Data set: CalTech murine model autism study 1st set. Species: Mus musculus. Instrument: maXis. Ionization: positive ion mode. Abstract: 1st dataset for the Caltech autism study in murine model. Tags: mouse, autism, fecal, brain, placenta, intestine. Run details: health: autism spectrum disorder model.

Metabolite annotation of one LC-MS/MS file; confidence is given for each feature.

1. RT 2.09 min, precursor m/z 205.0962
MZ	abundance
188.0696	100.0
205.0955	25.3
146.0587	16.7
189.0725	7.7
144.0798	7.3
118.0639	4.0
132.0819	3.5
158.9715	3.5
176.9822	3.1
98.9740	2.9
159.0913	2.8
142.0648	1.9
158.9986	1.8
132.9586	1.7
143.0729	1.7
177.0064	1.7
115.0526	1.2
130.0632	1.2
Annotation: Tryptophan, C11H12N2O2, [M+H]+, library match (level 2). SMILES c1(CC(N)C(=O)O)c[nH]c2ccccc12 Ambiguous: O=C(O)CNCc1c[nH]c2ccccc12 fits too.
Peak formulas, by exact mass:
- 205.0955 = C11H13N2O2+ (precursor)
- 188.0696 = C11H10NO2+ (NH3 lost)
- 159.0913 = C10H11N2+ (CH2O2 lost)
- 146.0587 = C9H8NO+ (C2H5NO lost)
- 144.0798 = C10H10N+ (CH3NO2 lost)
- 118.0639 = C8H8N+ (C3H5NO2 lost)

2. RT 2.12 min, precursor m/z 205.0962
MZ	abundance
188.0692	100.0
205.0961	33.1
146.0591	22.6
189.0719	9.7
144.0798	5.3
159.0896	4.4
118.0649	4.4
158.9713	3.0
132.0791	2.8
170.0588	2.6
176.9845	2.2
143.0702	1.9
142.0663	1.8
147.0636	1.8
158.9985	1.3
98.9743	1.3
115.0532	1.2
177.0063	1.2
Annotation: Level 2: Tryptophan | C11H12N2O2 | [M+H]+ | NC(Cc1c[nH]c2ccccc12)C(=O)O The spectrum does not separate it from O=C(O)CNCc1c[nH]c2ccccc12.
Peak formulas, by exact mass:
- 205.0961 = C11H13N2O2+ (precursor)
- 188.0692 = C11H10NO2+ (NH3 lost)
- 170.0588 = C11H8NO+ (H2O + NH3 lost)
- 159.0896 = C10H11N2+ (CH2O2 lost)
- 146.0591 = C9H8NO+ (C2H5NO lost)
- 144.0798 = C10H10N+ (CH3NO2 lost)
- 132.0791 = C9H10N+ (C2H3NO2 lost)
- 118.0649 = C8H8N+ (C3H5NO2 lost)

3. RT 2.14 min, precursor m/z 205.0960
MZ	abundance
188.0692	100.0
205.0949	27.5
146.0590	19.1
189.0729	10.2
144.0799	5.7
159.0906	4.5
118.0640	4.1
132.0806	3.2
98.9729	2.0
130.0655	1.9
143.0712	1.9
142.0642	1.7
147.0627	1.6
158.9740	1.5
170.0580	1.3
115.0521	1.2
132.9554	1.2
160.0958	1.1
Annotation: [M+H]+ of Tryptophan (C11H12N2O2); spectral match. NC(Cc1c[nH]c2ccccc12)C(=O)O Ambiguous: O=C(O)CNCc1c[nH]c2ccccc12 fits too.
Peak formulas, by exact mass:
- 205.0949 = C11H13N2O2+ (precursor)
- 188.0692 = C11H10NO2+ (NH3 lost)
- 170.0580 = C11H8NO+ (H2O + NH3 lost)
- 159.0906 = C10H11N2+ (CH2O2 lost)
- 146.0590 = C9H8NO+ (C2H5NO lost)
- 144.0799 = C10H10N+ (CH3NO2 lost)
- 132.0806 = C9H10N+ (C2H3NO2 lost)
- 118.0640 = C8H8N+ (C3H5NO2 lost)

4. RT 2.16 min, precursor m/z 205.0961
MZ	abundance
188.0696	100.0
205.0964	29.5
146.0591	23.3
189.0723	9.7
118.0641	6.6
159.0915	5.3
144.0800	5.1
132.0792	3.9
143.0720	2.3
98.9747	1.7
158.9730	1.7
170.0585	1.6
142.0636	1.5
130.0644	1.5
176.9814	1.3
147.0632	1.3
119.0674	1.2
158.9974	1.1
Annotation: Neutral formula C11H12N2O2 ([M+H]+); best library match Tryptophan, SMILES NC(Cc1c[nH]c2ccccc12)C(=O)O. The spectrum does not separate it from O=C(O)CNCc1c[nH]c2ccccc12.
Peak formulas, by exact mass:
- 205.0964 = C11H13N2O2+ (precursor)
- 188.0696 = C11H10NO2+ (NH3 lost)
- 170.0585 = C11H8NO+ (H2O + NH3 lost)
- 159.0915 = C10H11N2+ (CH2O2 lost)
- 146.0591 = C9H8NO+ (C2H5NO lost)
- 144.0800 = C10H10N+ (CH3NO2 lost)
- 132.0792 = C9H10N+ (C2H3NO2 lost)
- 118.0641 = C8H8N+ (C3H5NO2 lost)

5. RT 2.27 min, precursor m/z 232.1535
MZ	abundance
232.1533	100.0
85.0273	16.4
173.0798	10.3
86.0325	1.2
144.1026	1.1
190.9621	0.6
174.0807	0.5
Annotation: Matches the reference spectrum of CAR 4:0: C11H21NO4, ion [M+H]+.
Peak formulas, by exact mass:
- 232.1533 = C11H22NO4+ (precursor)
- 173.0798 = C8H13O4+ (C3H9N lost)
- 85.0273 = C4H5O2+

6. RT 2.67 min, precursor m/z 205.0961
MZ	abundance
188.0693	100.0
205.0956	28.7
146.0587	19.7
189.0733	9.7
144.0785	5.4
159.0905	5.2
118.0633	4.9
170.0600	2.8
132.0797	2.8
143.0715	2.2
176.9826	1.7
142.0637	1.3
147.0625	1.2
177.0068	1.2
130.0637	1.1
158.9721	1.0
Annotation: Level 2: Tryptophan | C11H12N2O2 | [M+H]+ | NC(Cc1c[nH]c2ccccc12)C(=O)O Could also be O=C(O)CNCc1c[nH]c2ccccc12.
Peak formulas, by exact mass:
- 205.0956 = C11H13N2O2+ (precursor)
- 188.0693 = C11H10NO2+ (NH3 lost)
- 170.0600 = C11H8NO+ (H2O + NH3 lost)
- 159.0905 = C10H11N2+ (CH2O2 lost)
- 146.0587 = C9H8NO+ (C2H5NO lost)
- 132.0797 = C9H10N+ (C2H3NO2 lost)
- 118.0633 = C8H8N+ (C3H5NO2 lost)

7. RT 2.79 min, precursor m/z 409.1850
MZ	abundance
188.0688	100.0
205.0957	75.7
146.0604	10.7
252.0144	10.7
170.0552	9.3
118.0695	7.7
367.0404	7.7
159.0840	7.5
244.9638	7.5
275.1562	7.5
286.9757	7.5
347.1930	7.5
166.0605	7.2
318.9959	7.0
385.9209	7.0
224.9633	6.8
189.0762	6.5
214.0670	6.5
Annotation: Ion formula C22H25N4O4+; adduct and structure open.
Peak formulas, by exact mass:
- 205.0957 = C11H13N2O2+
- 189.0762 = C9H9N4O+
- 188.0688 = C11H10NO2+
- 170.0552 = C6H8N3O3+
- 166.0605 = C7H8N3O2+

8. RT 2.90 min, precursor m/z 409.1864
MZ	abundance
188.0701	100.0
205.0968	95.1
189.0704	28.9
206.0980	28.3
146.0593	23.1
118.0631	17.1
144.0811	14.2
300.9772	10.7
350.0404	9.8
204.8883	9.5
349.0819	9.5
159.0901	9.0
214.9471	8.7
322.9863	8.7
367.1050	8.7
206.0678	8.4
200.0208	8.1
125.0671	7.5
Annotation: Ion formula C22H25N4O4+; adduct and structure open.
Peak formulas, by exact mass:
- 205.0968 = C11H13N2O2+
- 188.0701 = C11H10NO2+
- 159.0901 = C10H11N2+
- 146.0593 = C9H8NO+
- 118.0631 = C8H8N+

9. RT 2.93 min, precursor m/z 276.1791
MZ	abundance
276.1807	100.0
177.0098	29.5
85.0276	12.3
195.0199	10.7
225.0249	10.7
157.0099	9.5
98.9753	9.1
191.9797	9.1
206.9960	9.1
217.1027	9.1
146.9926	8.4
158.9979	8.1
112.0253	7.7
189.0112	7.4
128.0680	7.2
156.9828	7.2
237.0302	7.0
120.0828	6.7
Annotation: Level 3: CAR 6:0;O | C13H25NO5 | [M+H]+.
Peak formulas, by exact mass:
- 276.1807 = C13H26NO5+ (precursor)
- 85.0276 = C4H5O2+

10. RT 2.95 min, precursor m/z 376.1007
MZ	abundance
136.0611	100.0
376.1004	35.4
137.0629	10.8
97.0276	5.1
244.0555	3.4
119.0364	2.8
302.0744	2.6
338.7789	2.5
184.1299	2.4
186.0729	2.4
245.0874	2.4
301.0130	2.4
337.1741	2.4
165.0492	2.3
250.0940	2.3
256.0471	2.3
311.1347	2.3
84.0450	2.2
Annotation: Likely formula C12H18N5O7P ([M+H]+, ion C12H19N5O7P+).
Peak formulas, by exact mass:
- 376.1004 = C12H19N5O7P+ (precursor)
- 136.0611 = C5H6N5+
- 97.0276 = C5H5O2+
Structure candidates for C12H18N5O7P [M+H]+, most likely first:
- 0.26 CCOP(=O)(O)OCC1OC(n2cnc3c(N)ncnc32)C(O)C1O
- 0.74 other

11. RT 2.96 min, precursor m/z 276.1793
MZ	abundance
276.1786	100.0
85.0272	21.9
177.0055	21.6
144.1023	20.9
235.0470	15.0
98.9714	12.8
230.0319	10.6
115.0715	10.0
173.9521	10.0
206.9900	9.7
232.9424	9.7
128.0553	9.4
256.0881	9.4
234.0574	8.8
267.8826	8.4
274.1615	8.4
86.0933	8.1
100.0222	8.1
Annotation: CAR 6:0;O, C13H25NO5, [M+H]+; acylcarnitine by its class-specific fragments.
Peak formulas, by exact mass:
- 276.1786 = C13H26NO5+ (precursor)
- 85.0272 = C4H5O2+

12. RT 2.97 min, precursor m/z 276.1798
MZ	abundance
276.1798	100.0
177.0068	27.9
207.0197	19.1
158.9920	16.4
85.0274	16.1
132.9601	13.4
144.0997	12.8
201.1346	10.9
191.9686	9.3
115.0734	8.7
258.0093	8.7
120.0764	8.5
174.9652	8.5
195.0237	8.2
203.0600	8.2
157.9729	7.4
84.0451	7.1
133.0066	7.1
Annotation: Lipid: CAR 6:0;O (C13H25NO5, [M+H]+).
Peak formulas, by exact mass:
- 276.1798 = C13H26NO5+ (precursor)
- 144.0997 = C7H14NO2+
- 115.0734 = C6H11O2+
- 85.0274 = C4H5O2+

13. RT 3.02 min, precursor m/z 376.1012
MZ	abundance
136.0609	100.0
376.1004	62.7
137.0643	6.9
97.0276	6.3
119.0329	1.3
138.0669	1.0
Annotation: Likely formula C12H18N5O7P ([M+H]+, ion C12H19N5O7P+).
Peak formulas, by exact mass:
- 376.1004 = C12H19N5O7P+ (precursor)
- 136.0609 = C5H6N5+
- 97.0276 = C5H5O2+
Structure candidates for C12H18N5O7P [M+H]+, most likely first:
- 0.26 CCOP(=O)(O)OCC1OC(n2cnc3c(N)ncnc32)C(O)C1O
- 0.74 other

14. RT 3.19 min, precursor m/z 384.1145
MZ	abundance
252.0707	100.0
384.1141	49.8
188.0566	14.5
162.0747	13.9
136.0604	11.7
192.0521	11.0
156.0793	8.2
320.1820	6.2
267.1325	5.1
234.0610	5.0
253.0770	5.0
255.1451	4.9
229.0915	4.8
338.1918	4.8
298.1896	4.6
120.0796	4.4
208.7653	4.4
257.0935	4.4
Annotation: C14H17N5O8, [M+H]+: S-N6-succinyladenosine or an isomer (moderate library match). O=C(O)CC(Nc1ncnc2c1ncn2C1OC(CO)C(O)C1O)C(=O)O.
Peak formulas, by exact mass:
- 384.1141 = C14H18N5O8+ (precursor)
- 252.0707 = C9H10N5O4+
- 234.0610 = C9H8N5O3+
- 192.0521 = C9H8N2O3+•
- 162.0747 = C6H12NO4+

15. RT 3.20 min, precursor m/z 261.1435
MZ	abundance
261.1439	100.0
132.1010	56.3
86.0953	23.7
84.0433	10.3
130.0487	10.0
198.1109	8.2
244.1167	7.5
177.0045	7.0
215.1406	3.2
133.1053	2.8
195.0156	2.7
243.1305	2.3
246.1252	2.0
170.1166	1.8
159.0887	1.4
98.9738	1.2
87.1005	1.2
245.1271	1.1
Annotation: Likely formula C11H20N2O5 ([M+H]+, ion C11H21N2O5+).
Peak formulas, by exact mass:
- 261.1439 = C11H21N2O5+ (precursor)
- 244.1167 = C11H18NO5+ (NH3 lost)
- 243.1305 = C11H19N2O4+ (H2O lost)
- 198.1109 = C10H16NO3+ (CH5NO2 lost)
- 132.1010 = C6H14NO2+
- 130.0487 = C5H8NO3+
- 86.0953 = C5H12N+
- 84.0433 = C4H6NO+
Structure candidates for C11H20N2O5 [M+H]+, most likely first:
- 0.30 gamma-Glutamylleucine, CC(C)CC(NC(=O)CCC(N)C(=O)O)C(=O)O
- 0.14 gamma-Glu-Ile, CCC(C)C(NC(=O)CCC(N)C(=O)O)C(=O)O
- 0.56 other

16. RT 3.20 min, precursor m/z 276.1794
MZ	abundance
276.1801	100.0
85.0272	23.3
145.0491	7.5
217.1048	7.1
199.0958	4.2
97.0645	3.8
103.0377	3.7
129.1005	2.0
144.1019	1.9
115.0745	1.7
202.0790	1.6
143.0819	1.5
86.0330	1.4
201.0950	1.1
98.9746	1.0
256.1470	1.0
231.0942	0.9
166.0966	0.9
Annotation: [M+H]+ of CAR 6:0;O, C13H25NO5 (rule-based lipid annotation).
Peak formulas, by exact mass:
- 276.1801 = C13H26NO5+ (precursor)
- 217.1048 = C10H17O5+ (C3H9N lost)
- 199.0958 = C10H15O4+ (C3H11NO lost)
- 145.0491 = C6H9O4+
- 144.1019 = C7H14NO2+
- 115.0745 = C6H11O2+
- 103.0377 = C4H7O3+
- 97.0645 = C6H9O+
- 85.0272 = C4H5O2+

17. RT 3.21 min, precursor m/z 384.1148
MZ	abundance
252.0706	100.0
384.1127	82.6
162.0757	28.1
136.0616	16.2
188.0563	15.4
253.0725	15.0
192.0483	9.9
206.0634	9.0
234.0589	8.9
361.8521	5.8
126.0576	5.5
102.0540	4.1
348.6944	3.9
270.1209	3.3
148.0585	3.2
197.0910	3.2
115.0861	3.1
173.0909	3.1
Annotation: Tentative: S-N6-succinyladenosine (C14H17N5O8, [M+H]+), C(C(=O)O)C(Nc1ncnc2c1ncn2C1OC(CO)C(O)C1O)C(=O)O, or a close isomer.
Peak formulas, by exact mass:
- 384.1127 = C14H18N5O8+ (precursor)
- 252.0706 = C9H10N5O4+
- 192.0483 = C6H10NO6+
- 188.0563 = C8H6N5O+
- 148.0585 = C5H10NO4+
- 136.0616 = C5H6N5+

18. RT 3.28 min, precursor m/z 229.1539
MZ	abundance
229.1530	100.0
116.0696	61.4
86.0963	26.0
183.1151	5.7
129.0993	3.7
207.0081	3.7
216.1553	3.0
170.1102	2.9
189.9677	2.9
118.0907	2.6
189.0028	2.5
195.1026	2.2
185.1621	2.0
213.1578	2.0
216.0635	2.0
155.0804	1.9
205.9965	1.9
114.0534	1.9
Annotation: Likely formula C11H20N2O3 ([M+H]+, ion C11H21N2O3+).
Peak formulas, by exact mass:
- 229.1530 = C11H21N2O3+ (precursor)
- 116.0696 = C5H10NO2+
- 86.0963 = C5H12N+
Structure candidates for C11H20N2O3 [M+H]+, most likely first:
- 0.14 H-Ile-Pro-OH, CCC(C)C(N)C(=O)N1CCCC1C(=O)O
- 0.06 Leucylproline, CC(C)CC(N)C(=O)N1CCCC1C(=O)O
- 0.80 other

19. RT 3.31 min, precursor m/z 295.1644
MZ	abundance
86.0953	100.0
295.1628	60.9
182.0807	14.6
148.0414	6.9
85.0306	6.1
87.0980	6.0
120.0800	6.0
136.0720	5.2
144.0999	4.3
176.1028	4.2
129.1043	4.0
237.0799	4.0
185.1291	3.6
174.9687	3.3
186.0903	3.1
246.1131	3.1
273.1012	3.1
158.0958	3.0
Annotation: Likely formula C15H22N2O4 ([M+H]+, ion C15H23N2O4+).
Peak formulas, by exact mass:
- 295.1628 = C15H23N2O4+ (precursor)
- 182.0807 = C9H12NO3+
- 144.0999 = C7H14NO2+
- 120.0800 = C8H10N+
- 86.0953 = C5H12N+
Structure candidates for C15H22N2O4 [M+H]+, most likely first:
- 0.32 H-Leu-Tyr-OH, CC(C)CC(N)C(=O)NC(Cc1ccc(O)cc1)C(=O)O
- 0.12 Ile-Tyr, CCC(C)C(N)C(=O)NC(Cc1ccc(O)cc1)C(=O)O
- 0.56 other

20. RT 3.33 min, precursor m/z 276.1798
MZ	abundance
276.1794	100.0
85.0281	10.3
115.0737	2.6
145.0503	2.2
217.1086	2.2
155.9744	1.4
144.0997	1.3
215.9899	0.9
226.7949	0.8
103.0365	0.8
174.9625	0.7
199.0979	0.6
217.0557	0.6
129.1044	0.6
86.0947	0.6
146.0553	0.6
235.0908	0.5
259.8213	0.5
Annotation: Lipid: CAR 6:0;O (C13H25NO5, [M+H]+).
Peak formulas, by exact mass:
- 276.1794 = C13H26NO5+ (precursor)
- 144.0997 = C7H14NO2+
- 115.0737 = C6H11O2+
- 86.0947 = C5H12N+
- 85.0281 = C4H5O2+

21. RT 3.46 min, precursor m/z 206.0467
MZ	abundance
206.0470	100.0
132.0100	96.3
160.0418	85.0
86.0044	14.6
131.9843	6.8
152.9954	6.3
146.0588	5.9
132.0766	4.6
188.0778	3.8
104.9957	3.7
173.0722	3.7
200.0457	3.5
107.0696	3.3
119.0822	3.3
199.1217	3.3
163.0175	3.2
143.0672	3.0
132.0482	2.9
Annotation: Likely formula C7H11NO4S ([M+H]+, ion C7H12NO4S+).
Peak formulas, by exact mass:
- 206.0470 = C7H12NO4S+ (precursor)
- 160.0418 = C6H10NO2S+ (CH2O2 lost)
- 132.0100 = C4H6NO2S+ (C3H6O2 lost)
- 86.0044 = C3H4NS+
Structure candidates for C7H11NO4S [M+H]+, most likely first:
- 0.18 2-ethoxycarbonyl-1,3-thiazolidine-4-carboxylic acid, CCOC(=O)C1NC(C(=O)O)CS1
- 0.09 CC(C(=O)O)C1NC(C(=O)O)CS1 (in silico)
- 0.73 other

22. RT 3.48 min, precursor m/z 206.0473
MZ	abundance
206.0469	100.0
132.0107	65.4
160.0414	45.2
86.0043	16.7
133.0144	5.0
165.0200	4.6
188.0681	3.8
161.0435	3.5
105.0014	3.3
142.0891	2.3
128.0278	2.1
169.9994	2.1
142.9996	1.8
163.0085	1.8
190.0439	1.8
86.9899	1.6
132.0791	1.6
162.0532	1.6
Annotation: Likely formula C7H11NO4S ([M+H]+, ion C7H12NO4S+).
Peak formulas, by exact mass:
- 206.0469 = C7H12NO4S+ (precursor)
- 165.0200 = C5H9O4S+ (C2H3N lost)
- 160.0414 = C6H10NO2S+ (CH2O2 lost)
- 132.0107 = C4H6NO2S+ (C3H6O2 lost)
- 86.0043 = C3H4NS+
Structure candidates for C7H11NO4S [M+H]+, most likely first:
- 0.18 2-ethoxycarbonyl-1,3-thiazolidine-4-carboxylic acid, CCOC(=O)C1NC(C(=O)O)CS1
- 0.09 CC(C(=O)O)C1NC(C(=O)O)CS1 (in silico)
- 0.73 other

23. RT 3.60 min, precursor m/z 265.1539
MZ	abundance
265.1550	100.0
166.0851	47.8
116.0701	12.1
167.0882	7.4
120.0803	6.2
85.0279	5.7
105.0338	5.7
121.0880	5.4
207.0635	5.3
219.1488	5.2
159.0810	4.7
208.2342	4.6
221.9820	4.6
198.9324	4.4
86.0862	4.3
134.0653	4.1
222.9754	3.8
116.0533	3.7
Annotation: Likely formula C14H20N2O3 ([M+H]+, ion C14H21N2O3+).
Peak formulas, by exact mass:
- 265.1550 = C14H21N2O3+ (precursor)
- 219.1488 = C13H19N2O+ (CH2O2 lost)
- 166.0851 = C9H12NO2+ (C5H9NO lost)
- 121.0880 = C8H11N+•
- 120.0803 = C8H10N+
- 116.0701 = C5H10NO2+
- 105.0338 = C7H5O+
- 85.0279 = C4H5O2+
Structure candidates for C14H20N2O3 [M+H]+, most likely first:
- 0.20 2-(5-aminopentanoylamino)-3-phenylpropanoic acid, NCCCCC(=O)NC(Cc1ccccc1)C(=O)O
- 0.80 other

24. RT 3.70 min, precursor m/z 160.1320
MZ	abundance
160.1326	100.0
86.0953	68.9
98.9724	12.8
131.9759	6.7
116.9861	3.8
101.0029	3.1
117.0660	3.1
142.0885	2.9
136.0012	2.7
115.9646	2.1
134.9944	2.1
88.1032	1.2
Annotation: Ion formula C8H18NO2+; adduct and structure open.
Peak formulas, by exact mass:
- 160.1326 = C8H18NO2+ (precursor)
- 86.0953 = C5H12N+ (C3H6O2 lost)

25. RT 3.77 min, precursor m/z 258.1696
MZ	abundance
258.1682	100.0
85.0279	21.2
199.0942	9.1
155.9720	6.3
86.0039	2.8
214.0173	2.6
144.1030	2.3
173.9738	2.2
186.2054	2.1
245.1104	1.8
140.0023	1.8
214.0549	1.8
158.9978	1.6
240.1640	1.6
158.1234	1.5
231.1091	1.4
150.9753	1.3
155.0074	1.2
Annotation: Ion formula C13H24NO4+; adduct and structure open.
Peak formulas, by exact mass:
- 258.1682 = C13H24NO4+ (precursor)
- 199.0942 = C10H15O4+ (C3H9N lost)
- 85.0279 = C4H5O2+

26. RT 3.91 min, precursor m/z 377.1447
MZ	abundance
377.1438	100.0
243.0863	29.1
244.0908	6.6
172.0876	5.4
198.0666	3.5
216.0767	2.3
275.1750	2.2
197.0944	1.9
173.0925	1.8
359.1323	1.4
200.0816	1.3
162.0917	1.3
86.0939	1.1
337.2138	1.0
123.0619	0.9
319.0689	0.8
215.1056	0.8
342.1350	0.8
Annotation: Level 3: C17H20N4O6 | [M+H]+ | Riboflavin or isomer | Cc1cc2nc3c(=O)[nH]c(=O)nc-3n(CC(O)C(O)C(O)CO)c2cc1C.
Peak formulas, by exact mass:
- 377.1438 = C17H21N4O6+ (precursor)
- 359.1323 = C17H19N4O5+ (H2O lost)
- 198.0666 = C13H10O2+•
- 172.0876 = C12H12O+•

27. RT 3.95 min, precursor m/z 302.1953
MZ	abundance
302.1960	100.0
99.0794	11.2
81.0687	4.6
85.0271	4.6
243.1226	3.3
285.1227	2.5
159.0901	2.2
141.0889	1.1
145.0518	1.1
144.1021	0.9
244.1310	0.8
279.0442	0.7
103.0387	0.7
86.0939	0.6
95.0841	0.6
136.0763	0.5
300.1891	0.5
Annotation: acylcarnitine; CAR 8:1;O; C15H27NO5; [M+H]+.
Peak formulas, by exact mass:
- 302.1960 = C15H28NO5+ (precursor)
- 243.1226 = C12H19O5+ (C3H9N lost)
- 144.1021 = C7H14NO2+
- 141.0889 = C8H13O2+
- 103.0387 = C4H7O3+
- 99.0794 = C6H11O+
- 95.0841 = C7H11+
- 85.0271 = C4H5O2+
- 81.0687 = C6H9+

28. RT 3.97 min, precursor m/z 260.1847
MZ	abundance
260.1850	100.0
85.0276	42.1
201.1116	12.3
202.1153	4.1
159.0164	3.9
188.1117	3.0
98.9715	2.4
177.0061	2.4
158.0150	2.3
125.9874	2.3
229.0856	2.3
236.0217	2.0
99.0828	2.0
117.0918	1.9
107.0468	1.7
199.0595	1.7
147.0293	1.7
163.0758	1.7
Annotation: Ion formula C13H26NO4+; adduct and structure open.
Peak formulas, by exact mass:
- 260.1850 = C13H26NO4+ (precursor)
- 201.1116 = C10H17O4+ (C3H9N lost)
- 85.0276 = C4H5O2+

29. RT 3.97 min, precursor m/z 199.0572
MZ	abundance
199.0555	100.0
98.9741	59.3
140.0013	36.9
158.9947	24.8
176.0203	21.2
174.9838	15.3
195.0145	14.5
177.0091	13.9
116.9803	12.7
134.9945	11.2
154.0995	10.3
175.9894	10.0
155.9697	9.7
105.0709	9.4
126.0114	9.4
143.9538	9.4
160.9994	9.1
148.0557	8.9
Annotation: Unassigned.
